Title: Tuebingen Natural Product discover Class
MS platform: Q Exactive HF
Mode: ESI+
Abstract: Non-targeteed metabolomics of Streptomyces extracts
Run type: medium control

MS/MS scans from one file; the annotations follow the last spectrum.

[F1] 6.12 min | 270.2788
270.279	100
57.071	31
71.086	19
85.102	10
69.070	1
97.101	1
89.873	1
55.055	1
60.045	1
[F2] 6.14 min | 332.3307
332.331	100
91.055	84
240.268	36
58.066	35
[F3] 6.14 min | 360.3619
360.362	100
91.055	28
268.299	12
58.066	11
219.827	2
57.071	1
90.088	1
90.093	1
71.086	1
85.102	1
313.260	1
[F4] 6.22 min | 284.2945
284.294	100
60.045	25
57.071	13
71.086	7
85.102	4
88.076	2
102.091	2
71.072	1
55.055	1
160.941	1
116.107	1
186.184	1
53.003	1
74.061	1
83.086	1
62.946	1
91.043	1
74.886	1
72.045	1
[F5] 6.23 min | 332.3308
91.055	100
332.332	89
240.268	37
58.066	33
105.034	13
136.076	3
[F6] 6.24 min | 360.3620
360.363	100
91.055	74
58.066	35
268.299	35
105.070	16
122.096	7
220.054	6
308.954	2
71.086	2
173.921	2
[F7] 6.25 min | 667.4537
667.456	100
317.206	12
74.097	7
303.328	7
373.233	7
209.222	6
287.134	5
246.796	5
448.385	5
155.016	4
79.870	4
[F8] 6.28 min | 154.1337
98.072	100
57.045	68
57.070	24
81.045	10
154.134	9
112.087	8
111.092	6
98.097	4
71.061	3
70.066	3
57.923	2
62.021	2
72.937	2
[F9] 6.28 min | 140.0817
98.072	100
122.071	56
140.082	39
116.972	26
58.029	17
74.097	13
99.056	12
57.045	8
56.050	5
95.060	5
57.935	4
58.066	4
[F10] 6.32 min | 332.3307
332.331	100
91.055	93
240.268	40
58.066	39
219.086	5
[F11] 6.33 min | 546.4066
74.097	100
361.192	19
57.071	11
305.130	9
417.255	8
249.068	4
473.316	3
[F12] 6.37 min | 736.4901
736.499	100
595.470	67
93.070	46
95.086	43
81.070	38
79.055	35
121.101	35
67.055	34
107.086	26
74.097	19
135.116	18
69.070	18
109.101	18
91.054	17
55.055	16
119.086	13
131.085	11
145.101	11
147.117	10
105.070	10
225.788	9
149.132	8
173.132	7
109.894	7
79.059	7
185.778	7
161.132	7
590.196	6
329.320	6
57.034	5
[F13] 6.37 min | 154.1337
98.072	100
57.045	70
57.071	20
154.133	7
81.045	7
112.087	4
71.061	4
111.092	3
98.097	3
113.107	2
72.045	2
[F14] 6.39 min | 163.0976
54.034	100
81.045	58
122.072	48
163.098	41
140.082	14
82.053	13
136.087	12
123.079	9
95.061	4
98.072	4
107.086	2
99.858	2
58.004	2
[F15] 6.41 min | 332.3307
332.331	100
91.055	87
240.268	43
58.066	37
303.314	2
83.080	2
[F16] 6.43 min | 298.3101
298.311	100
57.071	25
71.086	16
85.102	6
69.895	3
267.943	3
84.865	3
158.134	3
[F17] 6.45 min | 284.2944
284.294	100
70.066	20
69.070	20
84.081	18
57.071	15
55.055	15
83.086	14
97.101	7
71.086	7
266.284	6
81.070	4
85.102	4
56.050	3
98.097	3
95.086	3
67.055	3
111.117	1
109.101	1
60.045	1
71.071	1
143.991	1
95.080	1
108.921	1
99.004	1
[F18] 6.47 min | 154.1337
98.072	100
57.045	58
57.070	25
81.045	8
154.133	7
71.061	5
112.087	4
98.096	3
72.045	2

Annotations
F1 (270.2788): Ion formula C17H36NO+; adduct and structure open. (p = 1.00).
Peak formulas, by exact mass: 270.279 C17H36NO+ precursor; 85.102 C6H13+; 71.086 C5H11+; 69.070 C5H9+; 57.071 C4H9+
F2 (332.3307): [M]+ of C23H42N: Benzyl-dimethyl-tetradecylammonium, CCCCCCCCCCCCCC[N+](C)(C)Cc1ccccc1, or an isomer much like it. Class: Benzene and substituted derivatives.
Peak formulas, by exact mass: 332.331 C23H42N+ precursor; 240.268 C16H34N+; 91.055 C7H7+; 58.066 C3H8N+
Structure candidates for C23H42N [M]+, most likely first: 97% Benzyl-dimethyl-tetradecylammonium, CCCCCCCCCCCCCC[N+](C)(C)Cc1ccccc1; 3% other
F3 (360.3619): [M]+ of C25H46N: Cetalkonium, CCCCCCCCCCCCCCCC[N+](C)(C)Cc1ccccc1, or an isomer much like it. Class: Benzene and substituted derivatives. (p = 0.96).
Peak formulas, by exact mass: 360.362 C25H46N+ precursor; 268.299 C18H38N+; 91.055 C7H7+; 58.066 C3H8N+; 57.071 C4H9+
Structure candidates for C25H46N [M]+, most likely first: 96% Cetalkonium, CCCCCCCCCCCCCCCC[N+](C)(C)Cc1ccccc1; 4% other
F4 (284.2945): Ion C18H38NO+, likely [M+H]+ of C18H37NO; structure open. (p = 0.95).
Peak formulas, by exact mass: 284.294 C18H38NO+ precursor; 102.091 C5H12NO+; 88.076 C4H10NO+; 85.102 C6H13+; 71.086 C5H11+; 60.045 C2H6NO+; 57.071 C4H9+
Structure candidates for C18H37NO [M+H]+, most likely first: 28% N-hexadecylacetamide, CCCCCCCCCCCCCCCCNC(C)=O; 72% other
F5 (332.3308): [M]+ of C23H42N: Benzyl-dimethyl-tetradecylammonium, CCCCCCCCCCCCCC[N+](C)(C)Cc1ccccc1, or an isomer much like it. Class: Benzene and substituted derivatives.
Peak formulas, by exact mass: 332.332 C23H42N+ precursor; 240.268 C16H34N+; 91.055 C7H7+; 58.066 C3H8N+
Structure candidates for C23H42N [M]+, most likely first: 95% Benzyl-dimethyl-tetradecylammonium, CCCCCCCCCCCCCC[N+](C)(C)Cc1ccccc1; 5% other
F6 (360.3620): [M]+ of C25H46N: Cetalkonium, CCCCCCCCCCCCCCCC[N+](C)(C)Cc1ccccc1, or an isomer much like it. Class: Benzene and substituted derivatives.
Peak formulas, by exact mass: 360.363 C25H46N+ precursor; 268.299 C18H38N+; 122.096 C8H12N+; 105.070 C8H9+; 91.055 C7H7+; 58.066 C3H8N+
Structure candidates for C25H46N [M]+, most likely first: 95% Cetalkonium, CCCCCCCCCCCCCCCC[N+](C)(C)Cc1ccccc1; 5% other
F7 (667.4537): Not annotated.
F8 (154.1337): Ion C8H16N3+, likely [M+H]+ of C8H15N3; structure open.
Peak formulas, by exact mass: 154.134 C8H16N3+ precursor; 112.087 C5H10N3+; 111.092 C6H11N2+; 98.072 C4H8N3+; 81.045 C4H5N2+; 57.070 C4H9+; 57.045 C2H5N2+
F9 (140.0817): Ion C6H10N3O+, likely [M+H]+ of C6H9N3O; structure open. Class: Organonitrogen compounds. (p = 0.97).
Peak formulas, by exact mass: 140.082 C6H10N3O+ precursor; 122.071 C6H8N3+; 99.056 C4H7N2O+; 98.072 C4H8N3+; 95.060 C5H7N2+; 58.066 C3H8N+; 58.029 C2H4NO+; 57.045 C2H5N2+; 56.050 C3H6N+
Structure candidates for C6H9N3O [M+H]+, most likely first: 5% N-(1-methylpyrazol-4-yl)acetamide, CC(=O)Nc1cnn(C)c1; 5% N-(2-methyl-1H-imidazol-5-yl)acetamide, CC(=O)Nc1cnc(C)[nH]1; 90% other
F10 (332.3307): [M]+ of C23H42N: Benzyl-dimethyl-tetradecylammonium, CCCCCCCCCCCCCC[N+](C)(C)Cc1ccccc1, or an isomer much like it. Class: Benzene and substituted derivatives. (p = 0.96).
Peak formulas, by exact mass: 332.331 C23H42N+ precursor; 240.268 C16H34N+; 91.055 C7H7+; 58.066 C3H8N+
Structure candidates for C23H42N [M]+, most likely first: 96% Benzyl-dimethyl-tetradecylammonium, CCCCCCCCCCCCCC[N+](C)(C)Cc1ccccc1; 4% other
F11 (546.4066): Not annotated.
F12 (736.4901): Fragments are those of a phosphatidylethanolamine. Mass fits PE 36:6, C41H70NO8P, as [M+H]+.
Peak formulas, by exact mass: 736.499 C41H71NO8P+ precursor; 161.132 C12H17+; 149.132 C11H17+; 147.117 C11H15+; 145.101 C11H13+; 135.116 C10H15+; 131.085 C10H11+; 121.101 C9H13+; 119.086 C9H11+; 109.101 C8H13+; 107.086 C8H11+; 105.070 C8H9+; 95.086 C7H11+; 93.070 C7H9+; 91.054 C7H7+; 81.070 C6H9+; 79.055 C6H7+; 74.097 C4H12N+; 69.070 C5H9+; 67.055 C5H7+; 57.034 C3H5O+; 55.055 C4H7+
F13 (154.1337): Ion C8H16N3+, likely [M+H]+ of C8H15N3; structure open.
Peak formulas, by exact mass: 154.133 C8H16N3+ precursor; 112.087 C5H10N3+; 98.072 C4H8N3+; 81.045 C4H5N2+; 57.071 C4H9+; 57.045 C2H5N2+
F14 (163.0976): Ion formula C8H11N4+; adduct and structure open. (p = 1.00).
Peak formulas, by exact mass: 163.098 C8H11N4+ precursor; 136.087 C7H10N3+; 122.072 C6H8N3+; 95.061 C5H7N2+; 81.045 C4H5N2+; 54.034 C3H4N+
F15 (332.3307): [M]+ of C23H42N: Benzyl-dimethyl-tetradecylammonium, CCCCCCCCCCCCCC[N+](C)(C)Cc1ccccc1, or an isomer much like it. Class: Benzene and substituted derivatives.
Peak formulas, by exact mass: 332.331 C23H42N+ precursor; 240.268 C16H34N+; 91.055 C7H7+; 58.066 C3H8N+
Structure candidates for C23H42N [M]+, most likely first: 97% Benzyl-dimethyl-tetradecylammonium, CCCCCCCCCCCCCC[N+](C)(C)Cc1ccccc1; 3% other
F16 (298.3101): Ion formula C19H40NO+; adduct and structure open.
Peak formulas, by exact mass: 298.311 C19H40NO+ precursor; 85.102 C6H13+; 71.086 C5H11+; 57.071 C4H9+
F17 (284.2944): Ion C18H38NO+, likely [M+H]+ of C18H37NO; structure open. (p = 0.90).
Peak formulas, by exact mass: 284.294 C18H38NO+ precursor; 266.284 C18H36N+; 111.117 C8H15+; 109.101 C8H13+; 98.097 C6H12N+; 97.101 C7H13+; 95.086 C7H11+; 85.102 C6H13+; 84.081 C5H10N+; 83.086 C6H11+; 81.070 C6H9+; 71.086 C5H11+; 70.066 C4H8N+; 69.070 C5H9+; 67.055 C5H7+; 60.045 C2H6NO+; 57.071 C4H9+; 56.050 C3H6N+; 55.055 C4H7+
Structure candidates for C18H37NO [M+H]+, most likely first: 18% N-octadecylidenehydroxylamine, CCCCCCCCCCCCCCCCCC=NO; 82% other
F18 (154.1337): Ion C8H16N3+, likely [M+H]+ of C8H15N3; structure open. (p = 0.95).
Peak formulas, by exact mass: 154.133 C8H16N3+ precursor; 98.072 C4H8N3+; 81.045 C4H5N2+; 71.061 C3H7N2+; 57.070 C4H9+; 57.045 C2H5N2+
